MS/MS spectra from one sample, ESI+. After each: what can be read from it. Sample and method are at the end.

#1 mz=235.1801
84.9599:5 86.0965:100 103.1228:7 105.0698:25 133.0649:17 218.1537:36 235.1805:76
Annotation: Likely formula C14H22N2O ([M+H]+, ion C14H23N2O+). (p = 0.97). tR 2.3 min.
Candidates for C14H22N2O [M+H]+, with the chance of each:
N-(5-aminopentyl)-3-phenylpropanamide, NCCCCCNC(=O)CCc1ccccc1 (in silico) (0.13)
N-(5-aminopentyl)-2-(4-methylphenyl)acetamide, Cc1ccc(CC(=O)NCCCCCN)cc1 (0.04)
not listed (0.83)
Assigned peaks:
86.0965: C5H12N+
103.1228: C5H15N2+
105.0698: C8H9+
133.0649: C9H9O+
218.1537: C14H20NO+
235.1805: C14H23N2O+ precursor

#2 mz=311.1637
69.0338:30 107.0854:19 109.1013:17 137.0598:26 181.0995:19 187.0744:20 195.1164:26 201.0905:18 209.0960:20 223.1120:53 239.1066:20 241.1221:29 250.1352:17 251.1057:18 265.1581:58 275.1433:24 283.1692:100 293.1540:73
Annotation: The ion is C20H23O3+. (p = 0.99). tR 2.6 min.
Assigned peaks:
69.0338: C4H5O+
107.0854: C8H11+
109.1013: C8H13+
137.0598: C8H9O2+
187.0744: C12H11O2+
195.1164: C15H15+
201.0905: C13H13O2+
209.0960: C15H13O+
223.1120: C16H15O+
239.1066: C16H15O2+
241.1221: C16H17O2+
250.1352: C18H18O+•
251.1057: C17H15O2+
265.1581: C19H21O+
275.1433: C20H19O+
283.1692: C19H23O2+
293.1540: C20H21O2+

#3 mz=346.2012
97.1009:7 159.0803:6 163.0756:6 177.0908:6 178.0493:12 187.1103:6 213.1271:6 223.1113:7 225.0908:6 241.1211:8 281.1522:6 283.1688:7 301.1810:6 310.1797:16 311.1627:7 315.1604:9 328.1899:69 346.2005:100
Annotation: Best ion formula, uncertain: C20H28NO4+. (p = 0.83). tR 2.6 min.
Assigned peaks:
97.1009: C7H13+
159.0803: C11H11O+
163.0756: C10H11O2+
177.0908: C11H13O2+
178.0493: C9H8NO3+
213.1271: C15H17O+
241.1211: C16H17O2+
283.1688: C19H23O2+
310.1797: C20H24NO2+
328.1899: C20H26NO3+
346.2005: C20H28NO4+ precursor

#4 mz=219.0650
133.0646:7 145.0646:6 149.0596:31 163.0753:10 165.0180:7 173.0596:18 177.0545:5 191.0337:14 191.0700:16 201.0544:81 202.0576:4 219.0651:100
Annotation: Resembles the [M+H]+ spectrum of a known compound (Cc1oc(=O)c2c(O)cc(O)c(C=O)c2c1C, m/z 235.0601); the precursor differs by -O. 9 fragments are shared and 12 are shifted. That gives C12H10O4 ([M+H]+). Likely change: one oxygen fewer (a deoxy form). The formula is firmer than the structure. tR 2.7 min.
Assigned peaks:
133.0646: C9H9O+
145.0646: C10H9O+
149.0596: C9H9O2+
163.0753: C10H11O2+
173.0596: C11H9O2+
177.0545: C10H9O3+
191.0337: C10H7O4+
191.0700: C11H11O3+
201.0544: C12H9O3+
219.0651: C12H11O4+ precursor

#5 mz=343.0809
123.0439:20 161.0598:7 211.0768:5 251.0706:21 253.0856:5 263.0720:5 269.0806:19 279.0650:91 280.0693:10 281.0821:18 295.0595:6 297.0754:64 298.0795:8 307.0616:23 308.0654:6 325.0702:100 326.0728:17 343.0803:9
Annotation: The ion is C18H15O7+. (p = 1.00). tR 0.7 min.
Assigned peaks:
123.0439: C7H7O2+
161.0598: C10H9O2+
251.0706: C16H11O3+
253.0856: C16H13O3+
269.0806: C16H13O4+
279.0650: C17H11O4+
295.0595: C17H11O5+
297.0754: C17H13O5+
325.0702: C18H13O6+
343.0803: C18H15O7+ precursor

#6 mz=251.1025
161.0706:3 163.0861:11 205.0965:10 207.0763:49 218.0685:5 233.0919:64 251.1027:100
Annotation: The ion is C12H15N2O4+. (p = 0.99). tR 2.5 min.
Assigned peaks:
161.0706: C9H9N2O+
163.0861: C9H11N2O+
205.0965: C11H13N2O2+
207.0763: C10H11N2O3+
233.0919: C12H13N2O3+
251.1027: C12H15N2O4+ precursor

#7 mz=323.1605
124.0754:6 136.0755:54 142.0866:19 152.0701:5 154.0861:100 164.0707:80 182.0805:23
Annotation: The ion is C16H23N2O5+. (p = 0.95). tR 2.2 min.
Assigned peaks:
124.0754: C7H10NO+
136.0755: C8H10NO+
142.0866: C7H12NO2+
152.0701: C8H10NO2+
154.0861: C8H12NO2+
164.0707: C9H10NO2+
182.0805: C9H12NO3+

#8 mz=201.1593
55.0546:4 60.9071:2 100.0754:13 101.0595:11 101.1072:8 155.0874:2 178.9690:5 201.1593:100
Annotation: Likely formula C10H20N2O2 ([M+H]+, ion C10H21N2O2+). (p = 0.91). tR 0.8 min.
Assigned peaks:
55.0546: C4H7+
100.0754: C5H10NO+
101.0595: C5H9O2+
101.1072: C5H13N2+
201.1593: C10H21N2O2+ precursor

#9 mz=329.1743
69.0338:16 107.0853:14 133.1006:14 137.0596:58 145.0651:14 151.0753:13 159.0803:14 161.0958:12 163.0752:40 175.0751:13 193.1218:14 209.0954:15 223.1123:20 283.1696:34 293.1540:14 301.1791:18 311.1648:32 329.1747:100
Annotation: The ion is C20H25O4+. (p = 1.00). tR 2.6 min.
Assigned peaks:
69.0338: C4H5O+
107.0853: C8H11+
133.1006: C10H13+
137.0596: C8H9O2+
145.0651: C10H9O+
151.0753: C9H11O2+
159.0803: C11H11O+
161.0958: C11H13O+
163.0752: C10H11O2+
175.0751: C11H11O2+
193.1218: C12H17O2+
209.0954: C15H13O+
223.1123: C16H15O+
283.1696: C19H23O2+
293.1540: C20H21O2+
301.1791: C19H25O3+
329.1747: C20H25O4+ precursor

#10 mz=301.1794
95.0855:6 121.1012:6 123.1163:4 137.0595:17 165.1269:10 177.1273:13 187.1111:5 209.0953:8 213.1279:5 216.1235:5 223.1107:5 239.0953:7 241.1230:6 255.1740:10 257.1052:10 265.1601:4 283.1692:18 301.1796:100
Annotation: The ion is C19H25O3+. (p = 0.99). tR 2.6 min.
Assigned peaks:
95.0855: C7H11+
121.1012: C9H13+
123.1163: C9H15+
137.0595: C8H9O2+
165.1269: C11H17O+
177.1273: C12H17O+
187.1111: C13H15O+
213.1279: C15H17O+
223.1107: C16H15O+
255.1740: C18H23O+
283.1692: C19H23O2+
301.1796: C19H25O3+ precursor

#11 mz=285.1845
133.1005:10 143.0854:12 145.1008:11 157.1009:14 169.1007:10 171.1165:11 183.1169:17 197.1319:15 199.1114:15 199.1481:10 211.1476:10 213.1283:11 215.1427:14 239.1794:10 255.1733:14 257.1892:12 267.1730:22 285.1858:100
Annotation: The ion is C19H25O2+. (p = 1.00). tR 2.7 min.
Assigned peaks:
133.1005: C10H13+
143.0854: C11H11+
145.1008: C11H13+
157.1009: C12H13+
169.1007: C13H13+
171.1165: C13H15+
183.1169: C14H15+
197.1319: C15H17+
199.1114: C14H15O+
199.1481: C15H19+
211.1476: C16H19+
215.1427: C15H19O+
239.1794: C18H23+
255.1733: C18H23O+
257.1892: C18H25O+
267.1730: C19H23O+
285.1858: C19H25O2+ precursor

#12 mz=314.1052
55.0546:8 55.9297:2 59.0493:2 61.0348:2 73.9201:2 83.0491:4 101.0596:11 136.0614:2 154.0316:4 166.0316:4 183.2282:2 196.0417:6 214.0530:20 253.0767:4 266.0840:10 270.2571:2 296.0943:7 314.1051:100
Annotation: Likely formula C14H19NO5S ([M+H]+, ion C14H20NO5S+). (p = 0.71). tR 0.5 min.
Assigned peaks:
55.0546: C4H7+
59.0493: C3H7O+
83.0491: C5H7O+
101.0596: C5H9O2+
154.0316: C7H8NOS+
166.0316: C8H8NOS+
196.0417: C9H10NO2S+
214.0530: C9H12NO3S+
253.0767: C12H15NO3S+•
266.0840: C13H16NO3S+
296.0943: C14H18NO4S+
314.1051: C14H20NO5S+ precursor

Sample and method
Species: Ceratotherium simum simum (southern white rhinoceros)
MS platform: Q Exactive
Preparation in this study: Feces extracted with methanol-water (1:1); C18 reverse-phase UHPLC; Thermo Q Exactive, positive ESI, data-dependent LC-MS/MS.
Sample metadata: extract: methanol-water (1:1); sex: male; material: feces; health: healthy; method: C18 reverse phase, positive ESI, Q Exactive
Study: SD Zoo - Rhino fecal samples 2019
Repository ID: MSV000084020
